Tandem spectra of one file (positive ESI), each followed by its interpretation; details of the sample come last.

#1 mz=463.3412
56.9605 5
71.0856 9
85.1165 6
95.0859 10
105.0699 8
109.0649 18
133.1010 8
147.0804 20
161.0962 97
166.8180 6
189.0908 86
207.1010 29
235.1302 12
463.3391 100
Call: Tentative composition C28H47O5+. Another ion of the same compound would help confirm this. tR 8.6 min.
Peaks: 71.0856 = C5H11+; 95.0859 = C7H11+; 105.0699 = C8H9+; 109.0649 = C7H9O+; 133.1010 = C10H13+; 147.0804 = C10H11O+; 161.0962 = C11H13O+; 189.0908 = C12H13O2+; 207.1010 = C12H15O3+; 463.3391 = C28H47O5+ precursor

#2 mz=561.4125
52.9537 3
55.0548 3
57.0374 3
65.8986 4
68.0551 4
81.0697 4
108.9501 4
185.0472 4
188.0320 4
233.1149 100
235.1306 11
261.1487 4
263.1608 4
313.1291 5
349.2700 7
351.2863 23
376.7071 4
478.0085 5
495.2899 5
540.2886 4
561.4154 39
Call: No annotation. tR 8.5 min.

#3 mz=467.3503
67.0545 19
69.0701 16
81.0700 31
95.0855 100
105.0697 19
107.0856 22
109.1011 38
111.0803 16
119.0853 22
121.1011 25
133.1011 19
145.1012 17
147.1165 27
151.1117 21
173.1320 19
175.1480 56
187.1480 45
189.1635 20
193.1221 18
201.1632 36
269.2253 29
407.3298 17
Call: Level 3: related to the [M+H]+ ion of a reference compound, CC(=CCCC(C)C1CCC2(C)C3=CCC4C(C)(C)C(=O)CCC4(C)C3CCC12C)C(=O)O, with +C (+12.0000 Da). That gives C31H46O3 ([M+H]+). The link is tentative. tR 8.6 min.
Peaks: 67.0545 = C5H7+; 69.0701 = C5H9+; 81.0700 = C6H9+; 95.0855 = C7H11+; 105.0697 = C8H9+; 107.0856 = C8H11+; 109.1011 = C8H13+; 111.0803 = C7H11O+; 119.0853 = C9H11+; 133.1011 = C10H13+; 145.1012 = C11H13+; 147.1165 = C11H15+; 173.1320 = C13H17+; 175.1480 = C13H19+; 187.1480 = C14H19+; 189.1635 = C14H21+; 201.1632 = C15H21+

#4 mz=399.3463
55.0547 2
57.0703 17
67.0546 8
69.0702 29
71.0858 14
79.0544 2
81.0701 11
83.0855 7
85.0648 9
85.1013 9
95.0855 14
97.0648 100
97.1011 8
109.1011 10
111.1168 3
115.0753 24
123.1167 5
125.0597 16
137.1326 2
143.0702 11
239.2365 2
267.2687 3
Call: Likely formula C24H46O4 ([M+H]+, ion C24H47O4+). tR 8.4 min.
Peaks: 57.0703 = C4H9+; 67.0546 = C5H7+; 69.0702 = C5H9+; 71.0858 = C5H11+; 81.0701 = C6H9+; 83.0855 = C6H11+; 85.0648 = C5H9O+; 85.1013 = C6H13+; 95.0855 = C7H11+; 97.0648 = C6H9O+; 97.1011 = C7H13+; 109.1011 = C8H13+; 115.0753 = C6H11O2+; 123.1167 = C9H15+; 125.0597 = C7H9O2+; 143.0702 = C7H11O3+

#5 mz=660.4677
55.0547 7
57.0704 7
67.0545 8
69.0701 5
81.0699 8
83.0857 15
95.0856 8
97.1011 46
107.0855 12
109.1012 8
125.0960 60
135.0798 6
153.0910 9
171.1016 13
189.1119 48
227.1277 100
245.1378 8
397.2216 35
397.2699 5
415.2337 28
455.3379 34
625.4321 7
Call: Likely formula C35H62O10 ([M+NH4]+, ion C35H66NO10+). tR 8.4 min.
Peaks: 55.0547 = C4H7+; 57.0704 = C4H9+; 67.0545 = C5H7+; 69.0701 = C5H9+; 81.0699 = C6H9+; 83.0857 = C6H11+; 95.0856 = C7H11+; 97.1011 = C7H13+; 107.0855 = C8H11+; 109.1012 = C8H13+; 125.0960 = C8H13O+; 135.0798 = C9H11O+; 153.0910 = C9H13O2+; 171.1016 = C9H15O3+; 189.1119 = C9H17O4+; 227.1277 = C12H19O4+; 245.1378 = C12H21O5+; 415.2337 = C21H35O8+; 455.3379 = C26H47O6+; 625.4321 = C35H61O9+ (loss of H2O + NH3)

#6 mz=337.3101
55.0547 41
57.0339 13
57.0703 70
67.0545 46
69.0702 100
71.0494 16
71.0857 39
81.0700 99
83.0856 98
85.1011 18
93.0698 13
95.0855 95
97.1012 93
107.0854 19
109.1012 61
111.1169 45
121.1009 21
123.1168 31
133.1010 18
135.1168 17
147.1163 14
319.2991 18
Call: Ion formula C22H41O2+; adduct and structure open. Likely class: Fatty Acyls. tR 8.4 min.
Peaks: 55.0547 = C4H7+; 57.0339 = C3H5O+; 57.0703 = C4H9+; 67.0545 = C5H7+; 69.0702 = C5H9+; 71.0494 = C4H7O+; 71.0857 = C5H11+; 81.0700 = C6H9+; 83.0856 = C6H11+; 85.1011 = C6H13+; 93.0698 = C7H9+; 95.0855 = C7H11+; 97.1012 = C7H13+; 107.0854 = C8H11+; 109.1012 = C8H13+; 111.1169 = C8H15+; 123.1168 = C9H15+; 133.1010 = C10H13+; 135.1168 = C10H15+; 147.1163 = C11H15+ (loss of C11H26O2); 319.2991 = C22H39O+ (loss of H2O)

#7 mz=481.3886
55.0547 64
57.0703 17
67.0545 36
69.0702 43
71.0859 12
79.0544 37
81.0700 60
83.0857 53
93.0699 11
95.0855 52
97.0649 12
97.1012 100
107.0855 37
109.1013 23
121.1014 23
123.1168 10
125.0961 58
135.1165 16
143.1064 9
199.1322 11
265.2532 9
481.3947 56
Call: Unassigned. tR 8.6 min.

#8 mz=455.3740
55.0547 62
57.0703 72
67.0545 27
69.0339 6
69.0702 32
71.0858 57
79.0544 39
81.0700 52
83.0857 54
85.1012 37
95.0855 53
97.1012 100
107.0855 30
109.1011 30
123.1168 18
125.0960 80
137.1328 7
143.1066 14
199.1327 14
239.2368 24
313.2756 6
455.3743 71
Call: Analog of MG 24:1; mass difference +13.9793, +O -H2. So [M+H]+ of C27H50O5. The link is tentative. tR 8.5 min.
Peaks: 55.0547 = C4H7+; 57.0703 = C4H9+; 67.0545 = C5H7+; 69.0339 = C4H5O+; 69.0702 = C5H9+; 71.0858 = C5H11+; 79.0544 = C6H7+; 81.0700 = C6H9+; 83.0857 = C6H11+; 85.1012 = C6H13+; 95.0855 = C7H11+; 97.1012 = C7H13+; 107.0855 = C8H11+; 109.1011 = C8H13+; 123.1168 = C9H15+; 125.0960 = C8H13O+; 137.1328 = C10H17+; 455.3743 = C27H51O5+ precursor

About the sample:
Source given for the study: environmental samples
Instrument: Q Exactive
Method: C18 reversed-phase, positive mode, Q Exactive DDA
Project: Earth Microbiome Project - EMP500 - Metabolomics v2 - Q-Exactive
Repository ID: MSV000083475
